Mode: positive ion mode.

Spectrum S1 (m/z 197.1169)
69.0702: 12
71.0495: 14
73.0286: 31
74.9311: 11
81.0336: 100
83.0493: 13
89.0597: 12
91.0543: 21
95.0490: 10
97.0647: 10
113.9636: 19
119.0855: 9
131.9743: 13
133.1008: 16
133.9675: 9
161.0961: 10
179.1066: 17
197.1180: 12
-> The ion is C11H17O3+. Confidence 1.00. Elutes at 3.8 min.
Assigned peaks: 197.1180 C11H17O3+ precursor | 179.1066 C11H15O2+ | 161.0961 C11H13O+ | 133.1008 C10H13+ | 119.0855 C9H11+ | 97.0647 C6H9O+ | 95.0490 C6H7O+ | 91.0543 C7H7+ | 83.0493 C5H7O+ | 81.0336 C5H5O+ | 73.0286 C3H5O2+ | 71.0495 C4H7O+ | 69.0702 C5H9+

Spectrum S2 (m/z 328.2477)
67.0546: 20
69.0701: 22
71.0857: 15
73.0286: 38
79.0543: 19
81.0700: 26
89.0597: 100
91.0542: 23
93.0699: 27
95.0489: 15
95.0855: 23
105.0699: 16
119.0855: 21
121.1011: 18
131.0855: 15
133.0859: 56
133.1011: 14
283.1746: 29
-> C18H34NO4+; most likely C18H30O4 as [M+NH4]+. No structure assigned. Confidence 0.96. Elutes at 3.8 min.
Assigned peaks: 133.1011 C10H13+ | 131.0855 C10H11+ | 121.1011 C9H13+ | 119.0855 C9H11+ | 105.0699 C8H9+ | 95.0855 C7H11+ | 95.0489 C6H7O+ | 93.0699 C7H9+ | 91.0542 C7H7+ | 81.0700 C6H9+ | 79.0543 C6H7+ | 73.0286 C3H5O2+ | 71.0857 C5H11+ | 69.0701 C5H9+ | 67.0546 C5H7+

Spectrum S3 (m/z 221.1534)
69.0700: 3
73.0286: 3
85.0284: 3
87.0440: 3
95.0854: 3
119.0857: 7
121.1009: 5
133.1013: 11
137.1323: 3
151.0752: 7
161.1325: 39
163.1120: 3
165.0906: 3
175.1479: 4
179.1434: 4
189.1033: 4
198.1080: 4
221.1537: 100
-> The ion is C14H21O2+. Confidence 0.99. Elutes at 3.8 min.
Assigned peaks: 221.1537 C14H21O2+ precursor | 179.1434 C12H19O+ | 175.1479 C13H19+ | 165.0906 C10H13O2+ | 163.1120 C11H15O+ | 161.1325 C12H17+ | 151.0752 C9H11O2+ | 137.1323 C10H17+ | 133.1013 C10H13+ | 121.1009 C9H13+ | 119.0857 C9H11+ | 95.0854 C7H11+ | 87.0440 C4H7O2+ | 85.0284 C4H5O2+ | 73.0286 C3H5O2+ | 69.0700 C5H9+

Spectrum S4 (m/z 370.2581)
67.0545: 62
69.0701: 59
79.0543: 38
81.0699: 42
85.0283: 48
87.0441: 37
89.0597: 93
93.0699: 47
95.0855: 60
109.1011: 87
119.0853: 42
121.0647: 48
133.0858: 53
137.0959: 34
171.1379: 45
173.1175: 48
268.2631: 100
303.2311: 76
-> The ion is C20H36NO5+. Confidence 0.90. Elutes at 3.8 min.
Assigned peaks: 268.2631 C17H34NO+ | 173.1175 C9H17O3+ | 171.1379 C10H19O2+ | 137.0959 C9H13O+ | 121.0647 C8H9O+ | 119.0853 C9H11+ | 109.1011 C8H13+ | 95.0855 C7H11+ | 93.0699 C7H9+ | 87.0441 C4H7O2+ | 85.0283 C4H5O2+ | 81.0699 C6H9+ | 79.0543 C6H7+ | 69.0701 C5H9+ | 67.0545 C5H7+

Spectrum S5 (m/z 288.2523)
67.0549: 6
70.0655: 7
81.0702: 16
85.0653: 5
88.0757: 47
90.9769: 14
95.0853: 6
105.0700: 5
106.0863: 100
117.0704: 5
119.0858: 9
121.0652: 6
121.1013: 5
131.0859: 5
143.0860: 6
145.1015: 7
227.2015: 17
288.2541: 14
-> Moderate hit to Lauryl diethanolamide, CCCCCCCCCCCC(=O)N(CCO)CCO; C16H33NO3 as [M+H]+. The formula is firmer than the structure. Chain, branch and double-bond positions are not determined. Class: Lipids and lipid-like molecules > Fatty Acyls. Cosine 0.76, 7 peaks. Elutes at 3.9 min.
Assigned peaks: 288.2541 C16H34NO3+ precursor | 227.2015 C14H27O2+ | 106.0863 C4H12NO2+ | 95.0853 C7H11+ | 88.0757 C4H10NO+ | 81.0702 C6H9+ | 70.0655 C4H8N+ | 67.0549 C5H7+

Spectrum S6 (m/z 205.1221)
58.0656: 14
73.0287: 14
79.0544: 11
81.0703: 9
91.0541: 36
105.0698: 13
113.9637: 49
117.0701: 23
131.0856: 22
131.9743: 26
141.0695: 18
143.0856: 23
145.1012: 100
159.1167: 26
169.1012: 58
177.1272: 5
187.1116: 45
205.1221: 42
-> The ion is C13H17O2+. Confidence 0.99. Elutes at 3.9 min.
Assigned peaks: 205.1221 C13H17O2+ precursor | 187.1116 C13H15O+ | 177.1272 C12H17O+ | 169.1012 C13H13+ | 159.1167 C12H15+ | 145.1012 C11H13+ | 143.0856 C11H11+ | 141.0695 C11H9+ | 131.0856 C10H11+ | 117.0701 C9H9+ | 105.0698 C8H9+ | 91.0541 C7H7+ | 81.0703 C6H9+ | 79.0544 C6H7+ | 73.0287 C3H5O2+

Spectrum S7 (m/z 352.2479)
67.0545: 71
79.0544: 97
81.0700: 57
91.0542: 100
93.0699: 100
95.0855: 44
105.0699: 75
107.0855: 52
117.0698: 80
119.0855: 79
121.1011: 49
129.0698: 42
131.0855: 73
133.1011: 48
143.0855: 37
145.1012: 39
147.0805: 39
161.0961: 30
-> C20H34NO4+; most likely C20H30O4 as [M+NH4]+. No structure assigned. Confidence 0.98. Elutes at 3.9 min.
Assigned peaks: 161.0961 C11H13O+ | 147.0805 C10H11O+ | 145.1012 C11H13+ | 143.0855 C11H11+ | 133.1011 C10H13+ | 131.0855 C10H11+ | 129.0698 C10H9+ | 121.1011 C9H13+ | 119.0855 C9H11+ | 117.0698 C9H9+ | 107.0855 C8H11+ | 105.0699 C8H9+ | 95.0855 C7H11+ | 93.0699 C7H9+ | 91.0542 C7H7+ | 81.0700 C6H9+ | 79.0544 C6H7+ | 67.0545 C5H7+

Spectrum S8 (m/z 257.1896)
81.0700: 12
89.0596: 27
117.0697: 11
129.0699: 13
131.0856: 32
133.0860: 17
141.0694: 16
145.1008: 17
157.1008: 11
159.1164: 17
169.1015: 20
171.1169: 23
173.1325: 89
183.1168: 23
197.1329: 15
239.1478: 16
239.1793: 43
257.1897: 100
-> The ion is C18H25O+. Confidence 1.00. Elutes at 3.9 min.
Assigned peaks: 257.1897 C18H25O+ precursor | 239.1793 C18H23+ | 197.1329 C15H17+ | 183.1168 C14H15+ | 173.1325 C13H17+ | 171.1169 C13H15+ | 169.1015 C13H13+ | 159.1164 C12H15+ | 157.1008 C12H13+ | 145.1008 C11H13+ | 141.0694 C11H9+ | 131.0856 C10H11+ | 129.0699 C10H9+ | 117.0697 C9H9+ | 81.0700 C6H9+

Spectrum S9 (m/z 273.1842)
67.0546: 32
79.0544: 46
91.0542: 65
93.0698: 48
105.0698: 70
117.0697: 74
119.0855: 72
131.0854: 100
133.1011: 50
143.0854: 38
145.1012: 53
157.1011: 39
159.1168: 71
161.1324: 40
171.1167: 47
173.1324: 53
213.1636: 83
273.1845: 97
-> The ion is C18H25O2+. Confidence 1.00. Elutes at 3.9 min.
Assigned peaks: 273.1845 C18H25O2+ precursor | 213.1636 C16H21+ | 173.1324 C13H17+ | 171.1167 C13H15+ | 161.1324 C12H17+ | 159.1168 C12H15+ | 157.1011 C12H13+ | 145.1012 C11H13+ | 143.0854 C11H11+ | 133.1011 C10H13+ | 131.0854 C10H11+ | 119.0855 C9H11+ | 117.0697 C9H9+ | 105.0698 C8H9+ | 93.0698 C7H9+ | 91.0542 C7H7+ | 79.0544 C6H7+ | 67.0546 C5H7+

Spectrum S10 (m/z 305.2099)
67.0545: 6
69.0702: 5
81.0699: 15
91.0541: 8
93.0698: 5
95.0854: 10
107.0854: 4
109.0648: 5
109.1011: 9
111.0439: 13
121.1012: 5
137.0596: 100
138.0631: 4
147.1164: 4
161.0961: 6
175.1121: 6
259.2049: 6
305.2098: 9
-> The ion is C19H29O3+. Confidence 0.98. Elutes at 3.9 min.
Assigned peaks: 305.2098 C19H29O3+ precursor | 259.2049 C18H27O+ | 175.1121 C12H15O+ | 161.0961 C11H13O+ | 147.1164 C11H15+ | 137.0596 C8H9O2+ | 121.1012 C9H13+ | 111.0439 C6H7O2+ | 109.1011 C8H13+ | 109.0648 C7H9O+ | 107.0854 C8H11+ | 95.0854 C7H11+ | 93.0698 C7H9+ | 91.0541 C7H7+ | 81.0699 C6H9+ | 69.0702 C5H9+ | 67.0545 C5H7+

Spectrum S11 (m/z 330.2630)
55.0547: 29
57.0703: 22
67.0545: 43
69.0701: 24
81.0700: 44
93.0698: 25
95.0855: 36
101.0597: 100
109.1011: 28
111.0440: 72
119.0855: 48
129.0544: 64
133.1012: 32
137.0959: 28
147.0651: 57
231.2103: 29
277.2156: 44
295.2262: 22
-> C18H36NO4+; most likely C18H32O4 as [M+NH4]+. No structure assigned. Confidence 0.99. Elutes at 4.0 min.
Assigned peaks: 295.2262 C18H31O3+ | 277.2156 C18H29O2+ | 231.2103 C17H27+ | 147.0651 C6H11O4+ | 137.0959 C9H13O+ | 133.1012 C10H13+ | 129.0544 C6H9O3+ | 119.0855 C9H11+ | 111.0440 C6H7O2+ | 109.1011 C8H13+ | 101.0597 C5H9O2+ | 95.0855 C7H11+ | 93.0698 C7H9+ | 81.0700 C6H9+ | 69.0701 C5H9+ | 67.0545 C5H7+ | 57.0703 C4H9+ | 55.0547 C4H7+

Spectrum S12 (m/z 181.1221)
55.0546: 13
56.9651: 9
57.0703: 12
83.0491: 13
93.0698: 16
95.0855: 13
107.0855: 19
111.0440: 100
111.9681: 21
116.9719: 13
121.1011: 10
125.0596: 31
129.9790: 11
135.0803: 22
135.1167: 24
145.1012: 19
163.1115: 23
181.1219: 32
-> The ion is C11H17O2+. Confidence 1.00. Elutes at 4.0 min.
Assigned peaks: 181.1219 C11H17O2+ precursor | 163.1115 C11H15O+ | 145.1012 C11H13+ | 135.1167 C10H15+ | 135.0803 C9H11O+ | 125.0596 C7H9O2+ | 121.1011 C9H13+ | 111.0440 C6H7O2+ | 107.0855 C8H11+ | 95.0855 C7H11+ | 93.0698 C7H9+ | 83.0491 C5H7O+ | 57.0703 C4H9+ | 55.0546 C4H7+

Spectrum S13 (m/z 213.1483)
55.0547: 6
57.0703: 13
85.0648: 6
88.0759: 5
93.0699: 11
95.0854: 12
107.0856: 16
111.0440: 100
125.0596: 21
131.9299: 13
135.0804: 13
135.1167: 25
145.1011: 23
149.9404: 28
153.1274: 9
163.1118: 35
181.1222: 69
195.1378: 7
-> The ion is C12H21O3+. Confidence 1.00. Elutes at 4.0 min.
Assigned peaks: 195.1378 C12H19O2+ | 181.1222 C11H17O2+ | 163.1118 C11H15O+ | 153.1274 C10H17O+ | 145.1011 C11H13+ | 135.1167 C10H15+ | 135.0804 C9H11O+ | 125.0596 C7H9O2+ | 111.0440 C6H7O2+ | 107.0856 C8H11+ | 95.0854 C7H11+ | 93.0699 C7H9+ | 85.0648 C5H9O+ | 57.0703 C4H9+ | 55.0547 C4H7+

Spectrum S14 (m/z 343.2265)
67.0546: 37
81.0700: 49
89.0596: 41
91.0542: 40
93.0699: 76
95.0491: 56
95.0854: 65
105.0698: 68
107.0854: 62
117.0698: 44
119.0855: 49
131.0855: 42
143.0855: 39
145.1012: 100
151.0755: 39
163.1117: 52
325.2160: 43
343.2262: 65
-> The ion is C22H31O3+. Confidence 1.00. Elutes at 4.0 min.
Assigned peaks: 343.2262 C22H31O3+ precursor | 325.2160 C22H29O2+ | 163.1117 C11H15O+ | 151.0755 C9H11O2+ | 145.1012 C11H13+ | 143.0855 C11H11+ | 131.0855 C10H11+ | 119.0855 C9H11+ | 117.0698 C9H9+ | 107.0854 C8H11+ | 105.0698 C8H9+ | 95.0854 C7H11+ | 95.0491 C6H7O+ | 93.0699 C7H9+ | 91.0542 C7H7+ | 81.0700 C6H9+ | 67.0546 C5H7+

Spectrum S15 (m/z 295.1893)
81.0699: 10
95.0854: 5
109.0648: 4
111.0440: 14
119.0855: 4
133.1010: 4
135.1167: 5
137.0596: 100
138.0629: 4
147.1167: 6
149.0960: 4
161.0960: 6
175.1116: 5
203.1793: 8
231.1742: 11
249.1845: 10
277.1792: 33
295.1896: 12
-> The ion is C17H27O4+. Confidence 0.99. Elutes at 4.0 min.
Assigned peaks: 295.1896 C17H27O4+ precursor | 277.1792 C17H25O3+ | 249.1845 C16H25O2+ | 231.1742 C16H23O+ | 203.1793 C15H23+ | 175.1116 C12H15O+ | 161.0960 C11H13O+ | 147.1167 C11H15+ | 137.0596 C8H9O2+ | 135.1167 C10H15+ | 119.0855 C9H11+ | 111.0440 C6H7O2+ | 95.0854 C7H11+ | 81.0699 C6H9+

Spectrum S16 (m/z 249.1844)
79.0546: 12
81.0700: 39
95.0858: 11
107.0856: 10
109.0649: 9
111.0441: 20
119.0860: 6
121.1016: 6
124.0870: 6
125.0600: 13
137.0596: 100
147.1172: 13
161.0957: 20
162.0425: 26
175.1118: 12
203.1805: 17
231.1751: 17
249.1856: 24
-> The ion is C16H25O2+. Confidence 0.99. Elutes at 4.0 min.
Assigned peaks: 249.1856 C16H25O2+ precursor | 231.1751 C16H23O+ | 175.1118 C12H15O+ | 161.0957 C11H13O+ | 147.1172 C11H15+ | 137.0596 C8H9O2+ | 125.0600 C7H9O2+ | 121.1016 C9H13+ | 119.0860 C9H11+ | 111.0441 C6H7O2+ | 109.0649 C7H9O+ | 107.0856 C8H11+ | 95.0858 C7H11+ | 81.0700 C6H9+ | 79.0546 C6H7+

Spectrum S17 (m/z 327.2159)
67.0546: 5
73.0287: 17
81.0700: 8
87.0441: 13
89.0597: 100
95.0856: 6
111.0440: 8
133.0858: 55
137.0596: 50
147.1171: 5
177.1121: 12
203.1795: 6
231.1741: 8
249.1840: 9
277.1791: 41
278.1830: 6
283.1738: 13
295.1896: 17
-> C18H31O5+; most likely C18H30O5 as [M+H]+. No structure assigned. Confidence 0.95. Elutes at 4.1 min.
Assigned peaks: 295.1896 C17H27O4+ | 277.1791 C17H25O3+ | 249.1840 C16H25O2+ | 231.1741 C16H23O+ | 203.1795 C15H23+ | 147.1171 C11H15+ | 137.0596 C8H9O2+ | 111.0440 C6H7O2+ | 95.0856 C7H11+ | 87.0441 C4H7O2+ | 81.0700 C6H9+ | 73.0287 C3H5O2+ | 67.0546 C5H7+
Chance of each structure for C18H30O5 [M+H]+: 0.08 11-(2-methoxy-3,4-dimethyl-5-oxofuran-2-yl)undecanoic acid, COC1(CCCCCCCCCCC(=O)O)OC(=O)C(C)=C1C | 0.03 COC(=O)CCCCCCCCCCC1(O)OC(=O)C(C)=C1C | 0.89 other

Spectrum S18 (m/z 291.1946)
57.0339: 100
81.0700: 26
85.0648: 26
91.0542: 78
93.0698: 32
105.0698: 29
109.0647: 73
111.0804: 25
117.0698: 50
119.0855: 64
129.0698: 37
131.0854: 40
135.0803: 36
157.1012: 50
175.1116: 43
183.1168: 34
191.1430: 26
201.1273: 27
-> The ion is C18H27O3+. Confidence 0.99. Elutes at 4.1 min.
Assigned peaks: 201.1273 C14H17O+ | 191.1430 C13H19O+ | 175.1116 C12H15O+ | 157.1012 C12H13+ | 135.0803 C9H11O+ | 131.0854 C10H11+ | 129.0698 C10H9+ | 119.0855 C9H11+ | 117.0698 C9H9+ | 111.0804 C7H11O+ | 109.0647 C7H9O+ | 105.0698 C8H9+ | 93.0698 C7H9+ | 91.0542 C7H7+ | 85.0648 C5H9O+ | 81.0700 C6H9+ | 57.0339 C3H5O+

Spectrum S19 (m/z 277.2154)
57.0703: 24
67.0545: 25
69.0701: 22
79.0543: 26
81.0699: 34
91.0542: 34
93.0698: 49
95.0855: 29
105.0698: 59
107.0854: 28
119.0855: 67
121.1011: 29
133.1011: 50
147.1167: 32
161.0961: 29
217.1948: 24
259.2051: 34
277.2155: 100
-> The ion is C18H29O2+. Confidence 1.00. Elutes at 4.1 min.
Assigned peaks: 277.2155 C18H29O2+ precursor | 259.2051 C18H27O+ | 217.1948 C16H25+ | 161.0961 C11H13O+ | 147.1167 C11H15+ | 133.1011 C10H13+ | 121.1011 C9H13+ | 119.0855 C9H11+ | 107.0854 C8H11+ | 105.0698 C8H9+ | 95.0855 C7H11+ | 93.0698 C7H9+ | 91.0542 C7H7+ | 81.0699 C6H9+ | 79.0543 C6H7+ | 69.0701 C5H9+ | 67.0545 C5H7+ | 57.0703 C4H9+

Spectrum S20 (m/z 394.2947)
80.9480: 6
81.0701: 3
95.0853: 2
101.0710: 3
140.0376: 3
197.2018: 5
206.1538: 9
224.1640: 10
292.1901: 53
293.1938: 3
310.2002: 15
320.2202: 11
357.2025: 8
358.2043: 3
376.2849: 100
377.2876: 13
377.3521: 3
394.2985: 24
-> The ion is C23H40NO4+. Confidence 0.97. Elutes at 4.1 min.
Assigned peaks: 394.2985 C23H40NO4+ precursor | 376.2849 C23H38NO3+ | 310.2002 C17H28NO4+ | 292.1901 C17H26NO3+ | 224.1640 C13H22NO2+ | 206.1538 C13H20NO+

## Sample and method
Source given for the study: environmental samples
Instrument: Q Exactive
Preparation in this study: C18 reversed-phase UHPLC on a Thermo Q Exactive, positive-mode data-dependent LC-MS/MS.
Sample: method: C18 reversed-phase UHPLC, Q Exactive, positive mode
Project: EMP 500 Metabolomics
